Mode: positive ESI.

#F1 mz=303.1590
303.1596 100 C18H23O4+ (precursor)
149.0962 39 C10H13O+
285.1490 39 C18H21O3+
257.1533 39
137.0598 39 C8H9O2+
155.0706 35 C8H11O3+
243.1379 30 C16H19O2+
197.1326 20 C15H17+
239.1424 18
157.1012 18
109.0653 15 C7H9O+
215.1431 15 C15H19O+
225.1278 15 C16H17O+
285.1850 14
Call: The ion is C18H23O4+. (p = 1.00). tR 7.4 min.

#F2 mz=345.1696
345.1697 100 C20H25O5+ (precursor)
327.1598 44 C20H23O4+
299.1648 37 C19H23O3+
281.1542 28 C19H21O2+
253.1221 25 C17H17O2+
239.1433 18 C17H19O+
309.1493 17 C20H21O3+
285.1497 16 C18H21O3+
157.1012 14
267.1382 14 C18H19O2+
195.1172 13 C15H15+
145.1011 12
171.1170 12 C13H15+
211.1128 12 C15H15O+
Call: The ion is C20H25O5+. (p = 1.00). tR 7.4 min.

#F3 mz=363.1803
363.1797 100 C20H27O6+ (precursor)
345.1697 86 C20H25O5+
299.1642 74 C19H23O3+
317.1744 60
327.1592 48 C20H23O4+
285.1487 44 C18H21O3+
157.1012 37
257.1536 36 C17H21O2+
271.1694 36 C18H23O2+
303.1591 35 C18H23O4+
159.1168 29 C12H15+
281.1541 28 C19H21O2+
171.1168 27 C13H15+
243.1384 27 C16H19O2+
Call: Likely formula C20H26O6 ([M+H]+, ion C20H27O6+). (p = 0.93). tR 7.5 min.

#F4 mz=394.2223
359.1856 100 C21H27O5+
377.1968 79 C21H29O6+
377.1581 56
313.1800 54 C20H25O3+
341.1747 53 C21H25O4+
359.1476 48
331.1536 45
331.1910 42 C20H27O4+
313.1431 28
285.1853 22 C19H25O2+
271.1685 21
295.1697 21 C20H23O2+
161.0963 20 C11H13O+
157.1013 19
Call: Likely formula C21H28O6 ([M+NH4]+, ion C21H32NO6+). (p = 0.97). tR 7.5 min.

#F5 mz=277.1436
277.1440 100 C16H21O4+ (precursor)
259.1332 59 C16H19O3+
231.1378 47 C15H19O2+
217.1223 33 C14H17O2+
213.1273 30 C15H17O+
189.1273 29 C13H17O+
119.0859 26 C9H11+
171.1169 23 C13H15+
157.1014 21
185.1326 20 C14H17+
175.1116 19 C12H15O+
259.1696 19
145.1013 18
159.1170 17 C12H15+
Call: The ion is C16H21O4+. (p = 1.00). tR 7.4 min.

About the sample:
Source given for the study: environmental samples
Instrument: Q Exactive
Study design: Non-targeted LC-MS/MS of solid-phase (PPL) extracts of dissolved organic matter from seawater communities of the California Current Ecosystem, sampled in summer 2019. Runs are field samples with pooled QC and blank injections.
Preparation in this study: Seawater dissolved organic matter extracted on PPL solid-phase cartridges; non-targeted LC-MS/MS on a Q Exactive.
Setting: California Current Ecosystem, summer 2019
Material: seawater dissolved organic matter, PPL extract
Extract: PPL solid-phase extraction
Dataset: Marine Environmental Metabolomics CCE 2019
